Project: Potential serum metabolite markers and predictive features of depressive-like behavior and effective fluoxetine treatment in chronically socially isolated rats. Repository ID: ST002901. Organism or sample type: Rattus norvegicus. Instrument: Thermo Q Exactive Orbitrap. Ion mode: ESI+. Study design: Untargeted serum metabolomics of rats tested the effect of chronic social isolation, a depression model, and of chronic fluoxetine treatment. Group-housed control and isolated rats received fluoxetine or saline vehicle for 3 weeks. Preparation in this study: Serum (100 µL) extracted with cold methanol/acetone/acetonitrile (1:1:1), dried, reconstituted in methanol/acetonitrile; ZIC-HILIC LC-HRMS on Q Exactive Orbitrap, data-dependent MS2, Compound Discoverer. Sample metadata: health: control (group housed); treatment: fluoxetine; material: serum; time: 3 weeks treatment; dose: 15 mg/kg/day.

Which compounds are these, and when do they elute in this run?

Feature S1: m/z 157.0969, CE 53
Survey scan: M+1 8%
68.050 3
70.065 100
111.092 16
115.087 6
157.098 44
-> Fragments: 115.087 C5H11N2O+, 111.092 C6H11N2+, 70.065 C4H8N+. Ion C7H13N2O2+, likely [M+H]+ of C7H12N2O2; structure open. Class: Carboxylic acids and derivatives. (p = 0.90). Observed at 571 s.
Structure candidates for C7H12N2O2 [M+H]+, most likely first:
- 18% 4-Homoectoine, CC1=NCCCC(C(=O)O)N1
- 82% something else

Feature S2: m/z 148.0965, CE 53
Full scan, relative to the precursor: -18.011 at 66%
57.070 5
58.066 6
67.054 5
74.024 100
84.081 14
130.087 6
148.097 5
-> Main product ions: 130.087 C6H12NO2+, 84.081 C5H10N+, 74.024 C2H4NO2+, 67.054 C5H7+, 58.066 C3H8N+, 57.070 C4H9+. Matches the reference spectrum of Hydroxyisoleucine. Formula C6H13NO3, ion [M+H]+, structure CC(O)C(C)C(N)C(=O)O. Stereochemistry is not determined. Class: Organic acids and derivatives > Carboxylic acids and derivatives. Observed at 574 s.

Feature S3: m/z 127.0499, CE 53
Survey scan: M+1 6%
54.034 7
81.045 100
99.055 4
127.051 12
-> Peaks explained: 81.045 C4H5N2+, 54.034 C3H4N+. Ion C5H7N2O2+, likely [M+H]+ of C5H6N2O2; structure open. Class: Azoles. (p = 1.00). Observed at 580 s.
Structure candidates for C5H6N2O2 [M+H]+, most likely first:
- 28% 4-imidazoleacetic acid, O=C(O)Cc1cnc[nH]1
- 12% 4,5-dihydropyrimidine-4-carboxylic acid, O=C(O)C1CC=NC=N1
- 60% something else

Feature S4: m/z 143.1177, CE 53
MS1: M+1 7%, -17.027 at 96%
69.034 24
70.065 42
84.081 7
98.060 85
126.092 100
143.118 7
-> Fragments: 126.092 C7H12NO+, 98.060 C5H8NO+, 70.065 C4H8N+. Ion formula C7H15N2O+; adduct and structure open. Class: Pyrrolidines. (p = 1.00). Observed at 561 s.

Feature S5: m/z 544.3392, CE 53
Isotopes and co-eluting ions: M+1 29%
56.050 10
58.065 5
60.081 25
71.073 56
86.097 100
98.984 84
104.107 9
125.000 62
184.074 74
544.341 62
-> Fragment formulas: 184.074 C5H15NO4P+, 125.000 C2H6O4P+, 98.984 H4O4P+, 86.097 C5H12N+, 60.081 C3H10N+, 56.050 C3H6N+. lysophosphatidylcholine; LPC 20:4; C28H50NO7P; [M+H]+. Observed at 541 s.

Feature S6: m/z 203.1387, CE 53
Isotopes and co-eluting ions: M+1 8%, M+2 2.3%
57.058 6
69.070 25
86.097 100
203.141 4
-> Fragments: 86.097 C5H12N+, 69.070 C5H9+. Ion formula C9H19N2O3+; adduct and structure open. Class: Carboxylic acids and derivatives. (p = 0.97). Observed at 538 s.
Structure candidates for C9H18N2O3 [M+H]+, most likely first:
- 49% Leu-ala, CC(C)CC(N)C(=O)NC(C)C(=O)O
- 8% Ala-Ile, CCC(C)C(NC(=O)C(C)N)C(=O)O
- 8% H-ile-ala-oh, CCC(C)C(N)C(=O)NC(C)C(=O)O
- 4% Ala-Leu, CC(C)CC(NC(=O)C(C)N)C(=O)O
- 31% something else

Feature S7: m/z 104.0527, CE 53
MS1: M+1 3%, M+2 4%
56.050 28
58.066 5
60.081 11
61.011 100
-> Peaks explained: 61.011 C2H5S+, 56.050 C3H6N+. Ion formula C4H10NS+; adduct and structure open. May be an in-source fragment. (p = 1.00). Observed at 554 s.

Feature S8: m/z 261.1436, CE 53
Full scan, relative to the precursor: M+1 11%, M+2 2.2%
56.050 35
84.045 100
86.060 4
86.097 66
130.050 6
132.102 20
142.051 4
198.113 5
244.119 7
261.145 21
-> Marker ions: 86.097 leucine/isoleucine immonium. C11H20N2O5, [M+H]+: gamma-Glutamylleucine or an isomer (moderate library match). CC(C)CC(N=C(O)CCC(N)C(=O)O)C(=O)O. Class: Carboxylic acids and derivatives. Observed at 577 s.

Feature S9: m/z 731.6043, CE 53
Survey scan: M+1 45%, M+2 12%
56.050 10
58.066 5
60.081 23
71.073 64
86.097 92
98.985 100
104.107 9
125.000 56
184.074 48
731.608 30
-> Fragment formulas: 184.074 C5H15NO4P+, 125.000 C2H6O4P+, 98.985 H4O4P+, 86.097 C5H12N+, 60.081 C3H10N+, 56.050 C3H6N+. Lipid SM 36:1;O2 (C41H84N2O6P, [M]+); chains and positions are not fixed. (p = 0.95). Observed at 535 s.

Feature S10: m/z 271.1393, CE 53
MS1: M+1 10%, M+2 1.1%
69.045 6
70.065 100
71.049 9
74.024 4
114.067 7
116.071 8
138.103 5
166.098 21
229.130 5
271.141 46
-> Fragment formulas: 166.098 C8H12N3O+, 116.071 C5H10NO2+, 114.067 C4H8N3O+, 71.049 C4H7O+, 70.065 C4H8N+, 69.045 C3H5N2+. Ion C11H19N4O4+, likely [M+H]+ of C11H18N4O4; structure open. Class: Carboxylic acids and derivatives. (p = 0.99). Observed at 564 s.
Structure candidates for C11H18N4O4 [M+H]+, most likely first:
- 16% CC(=O)NC(CCCN=C1NC(=O)C(C)N1)C(=O)O (in silico)
- 84% something else

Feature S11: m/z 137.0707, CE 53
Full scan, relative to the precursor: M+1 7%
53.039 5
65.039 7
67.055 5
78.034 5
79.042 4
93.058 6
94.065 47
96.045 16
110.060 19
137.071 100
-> Assigned ions: 110.060 C6H8NO+, 94.065 C6H8N+. [M]+ of 1-Methylnicotinamide (C7H9N2O); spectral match. C[n+]1cccc(C(N)=O)c1 A positional isomer or stereoisomer could give the same spectrum. Observed at 564 s.

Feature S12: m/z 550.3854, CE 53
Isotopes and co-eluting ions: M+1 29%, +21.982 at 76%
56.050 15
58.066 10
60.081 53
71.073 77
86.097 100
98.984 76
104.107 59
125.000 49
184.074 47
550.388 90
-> Assigned ions: 104.107 C5H14NO+, 98.984 H4O4P+, 86.097 C5H12N+, 60.081 C3H10N+. [M+H]+ of LPC 20:1, C28H56NO7P (rule-based lipid annotation). Double-bond position and branching are not determined. Observed at 548 s.

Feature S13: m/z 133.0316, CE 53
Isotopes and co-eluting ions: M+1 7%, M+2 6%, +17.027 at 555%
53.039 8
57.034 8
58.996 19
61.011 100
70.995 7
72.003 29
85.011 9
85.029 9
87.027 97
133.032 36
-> Ion formula C5H9O2S+; adduct and structure open. (p = 1.00). Observed at 551 s.

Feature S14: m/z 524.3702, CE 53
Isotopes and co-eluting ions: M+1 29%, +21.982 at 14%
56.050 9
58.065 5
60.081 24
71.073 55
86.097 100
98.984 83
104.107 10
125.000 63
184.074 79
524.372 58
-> Fragments: 184.074 C5H15NO4P+, 125.000 C2H6O4P+, 98.984 H4O4P+, 86.097 C5H12N+. Lipid: LPC 18:0 (C26H54NO7P, [M+H]+). Branching and the place of the chain on the backbone are not determined. Observed at 541 s.

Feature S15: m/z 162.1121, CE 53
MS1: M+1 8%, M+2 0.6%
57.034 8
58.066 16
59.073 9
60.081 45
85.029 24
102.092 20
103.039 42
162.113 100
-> Assigned ions: 103.039 C4H7O3+, 102.092 C5H12NO+, 85.029 C4H5O2+, 60.081 C3H10N+, 58.066 C3H8N+, 57.034 C3H5O+. Ion formula C7H16NO3+; adduct and structure open. Class: Organonitrogen compounds. (p = 1.00). Observed at 567 s.

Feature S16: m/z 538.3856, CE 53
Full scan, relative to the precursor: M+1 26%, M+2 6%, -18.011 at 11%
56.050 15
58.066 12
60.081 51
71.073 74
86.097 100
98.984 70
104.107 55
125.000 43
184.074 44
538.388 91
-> Peaks explained: 98.984 H4O4P+, 86.097 C5H12N+. lysophosphatidylcholine; LPC 19:0; C27H56NO7P; [M+H]+. Branching and the place of the chain on the backbone are not determined. Observed at 548 s.

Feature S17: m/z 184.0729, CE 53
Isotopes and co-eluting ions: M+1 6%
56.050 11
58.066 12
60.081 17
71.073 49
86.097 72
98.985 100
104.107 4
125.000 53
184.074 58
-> Assigned ions: 125.000 C2H6O4P+, 98.985 H4O4P+, 86.097 C5H12N+, 60.081 C3H10N+, 58.066 C3H8N+, 56.050 C3H6N+. Ion formula C5H15NO4P+; adduct and structure open. May be an in-source fragment. (p = 1.00). Observed at 547 s.

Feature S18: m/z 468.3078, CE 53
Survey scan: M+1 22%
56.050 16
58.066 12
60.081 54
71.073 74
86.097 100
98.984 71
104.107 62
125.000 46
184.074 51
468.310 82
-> Fragment formulas: 104.107 C5H14NO+, 98.984 H4O4P+, 86.097 C5H12N+. Level 3: LPC 14:0 | C22H46NO7P | [M+H]+. Branching and the place of the chain on the backbone are not determined. Observed at 557 s.

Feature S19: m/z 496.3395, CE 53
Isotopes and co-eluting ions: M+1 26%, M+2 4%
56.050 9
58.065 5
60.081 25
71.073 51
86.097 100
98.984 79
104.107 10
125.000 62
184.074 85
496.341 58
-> Main product ions: 184.074 C5H15NO4P+, 86.097 C5H12N+. [M+H]+ of LPC 16:0, C24H50NO7P (rule-based lipid annotation). Observed at 544 s.

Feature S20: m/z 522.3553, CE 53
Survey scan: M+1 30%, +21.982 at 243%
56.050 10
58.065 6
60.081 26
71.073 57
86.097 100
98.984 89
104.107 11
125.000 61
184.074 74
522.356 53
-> Fragment formulas: 184.074 C5H15NO4P+, 125.000 C2H6O4P+, 98.984 H4O4P+, 86.097 C5H12N+. Level 3: LPC 18:1 | C26H52NO7P | [M+H]+. Observed at 544 s.

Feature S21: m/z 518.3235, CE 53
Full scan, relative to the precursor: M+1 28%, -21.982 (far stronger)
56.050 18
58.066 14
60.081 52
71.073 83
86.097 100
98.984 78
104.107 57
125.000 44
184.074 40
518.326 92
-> Assigned ions: 104.107 C5H14NO+, 98.984 H4O4P+, 86.097 C5H12N+, 60.081 C3H10N+. Ion formula C26H49NO7P+; adduct and structure open. Class: Glycerophospholipids. (p = 0.99). Observed at 551 s.

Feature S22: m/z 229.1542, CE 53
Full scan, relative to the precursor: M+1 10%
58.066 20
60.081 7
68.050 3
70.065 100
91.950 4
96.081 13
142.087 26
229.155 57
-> Ion formula C11H21N2O3+; adduct and structure open. Class: Carboxylic acids and derivatives. (p = 0.99). Observed at 561 s.
Structure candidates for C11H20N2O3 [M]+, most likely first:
- 30% Tmap, CC(C(=O)N1CCCC1C(=O)[O-])[N+](C)(C)C
- 70% something else

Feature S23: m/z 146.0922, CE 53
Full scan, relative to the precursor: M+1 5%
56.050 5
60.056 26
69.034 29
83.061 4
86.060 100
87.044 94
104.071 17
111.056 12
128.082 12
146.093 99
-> Main product ions: 87.044 C4H7O2+, 86.060 C4H8NO+, 69.034 C4H5O+. [M+H]+ of 4-guanidinobutanoic acid (C5H11N3O2); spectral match. N=C(N)NCCCC(=O)O Stereochemistry is not determined. Observed at 557 s.

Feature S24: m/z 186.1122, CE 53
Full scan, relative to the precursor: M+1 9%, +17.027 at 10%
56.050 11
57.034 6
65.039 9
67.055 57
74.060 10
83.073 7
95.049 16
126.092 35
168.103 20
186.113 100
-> Peaks explained: 168.103 C9H14NO2+, 126.092 C7H12NO+, 67.055 C5H7+. Ion formula C9H16NO3+; adduct and structure open. (p = 1.00). Observed at 561 s.

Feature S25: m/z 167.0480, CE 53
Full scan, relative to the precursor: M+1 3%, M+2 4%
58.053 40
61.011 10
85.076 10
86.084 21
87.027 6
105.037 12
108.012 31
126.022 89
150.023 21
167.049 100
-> Peaks explained: 150.023 C4H8NO3S+, 126.022 C2H8NO3S+, 108.012 C2H6NO2S+, 85.076 C4H9N2+. Ion formula C4H11N2O3S+; adduct and structure open. Class: Organic sulfonic acids and derivatives. (p = 0.99). Observed at 578 s.

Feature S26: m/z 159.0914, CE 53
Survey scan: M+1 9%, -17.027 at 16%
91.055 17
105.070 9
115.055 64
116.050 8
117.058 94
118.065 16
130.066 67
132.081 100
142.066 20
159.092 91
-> Main product ions: 132.081 C9H10N+, 130.066 C9H8N+. Ion C10H11N2+, likely [M+H]+ of C10H10N2; structure open. Class: Indoles and derivatives. (p = 0.94). Observed at 538 s.
Structure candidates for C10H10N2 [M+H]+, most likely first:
- 39% 1,2,3,4-tetrahydropyrrolo[2,3-b]indole, c1ccc2c3c([nH]c2c1)NCC3
- 10% 3-(aziridin-2-yl)-1H-indole, c1ccc2c(C3CN3)c[nH]c2c1
- 6% 2-(1H-indol-3-yl)ethanimine, N=CCc1c[nH]c2ccccc12
- 45% something else

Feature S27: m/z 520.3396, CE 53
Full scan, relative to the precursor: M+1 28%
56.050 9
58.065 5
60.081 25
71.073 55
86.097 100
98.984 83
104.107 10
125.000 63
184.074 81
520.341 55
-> Peaks explained: 98.984 H4O4P+, 86.097 C5H12N+. Fragments are those of a lysophosphatidylcholine. Mass fits LPC 18:2, C26H50NO7P, as [M+H]+. The chain is known only by its carbons and double bonds. Observed at 544 s.

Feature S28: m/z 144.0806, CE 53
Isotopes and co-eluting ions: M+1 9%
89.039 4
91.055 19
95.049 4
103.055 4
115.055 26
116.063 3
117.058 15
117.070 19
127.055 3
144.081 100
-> Fragments: 117.070 C9H9+, 115.055 C9H7+, 91.055 C7H7+. Ion formula C10H10N+; adduct and structure open. (p = 1.00). Observed at 538 s.

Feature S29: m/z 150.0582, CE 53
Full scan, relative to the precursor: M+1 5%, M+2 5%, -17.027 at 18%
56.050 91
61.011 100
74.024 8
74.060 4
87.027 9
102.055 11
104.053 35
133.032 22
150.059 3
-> [M+H]+, C5H11NO2S, CSCCC(N)C(=O)O, Methionine [level 2] Stereochemistry is not determined. Observed at 551 s.

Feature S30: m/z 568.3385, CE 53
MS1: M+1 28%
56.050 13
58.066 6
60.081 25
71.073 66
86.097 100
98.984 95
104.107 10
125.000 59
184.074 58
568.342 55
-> Main product ions: 184.074 C5H15NO4P+, 125.000 C2H6O4P+, 98.984 H4O4P+, 86.097 C5H12N+, 60.081 C3H10N+, 56.050 C3H6N+. Lipid: LPC 22:6 (C30H50NO7P, [M+H]+). Double-bond position and branching are not determined. Observed at 541 s.

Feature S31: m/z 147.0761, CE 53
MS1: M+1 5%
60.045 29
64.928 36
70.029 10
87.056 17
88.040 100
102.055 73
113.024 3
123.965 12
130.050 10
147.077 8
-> Losses: CH3NO (formamide (or NH3 + CO)) to 102.055. Putatively Asparagine methyl ester (C5H10N2O3, [M+H]+): O=C(OC)C(N)CC(N)=O Isomers are not excluded. Observed at 577 s.

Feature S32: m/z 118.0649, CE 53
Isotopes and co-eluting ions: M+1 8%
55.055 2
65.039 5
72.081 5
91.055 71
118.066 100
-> Assigned ions: 91.055 C7H7+, 65.039 C5H5+. Ion formula C8H8N+; adduct and structure open. Class: Indoles and derivatives. (p = 1.00). Observed at 538 s.

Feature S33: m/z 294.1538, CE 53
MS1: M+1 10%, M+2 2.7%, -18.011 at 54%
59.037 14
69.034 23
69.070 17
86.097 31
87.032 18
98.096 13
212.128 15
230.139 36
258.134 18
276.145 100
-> Main product ions: 276.145 C12H22NO6+, 230.139 C11H20NO4+. Ion C12H24NO7+, likely [M+H]+ of C12H23NO7; structure open. (p = 0.96). Observed at 580 s.
Structure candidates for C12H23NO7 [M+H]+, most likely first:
- 15% CC(C)CC(NC(C=O)C(O)C(O)C(O)CO)C(=O)O
- 5% CCC(C)C(NC(C=O)C(O)C(O)C(O)CO)C(=O)O (in silico)
- 80% something else
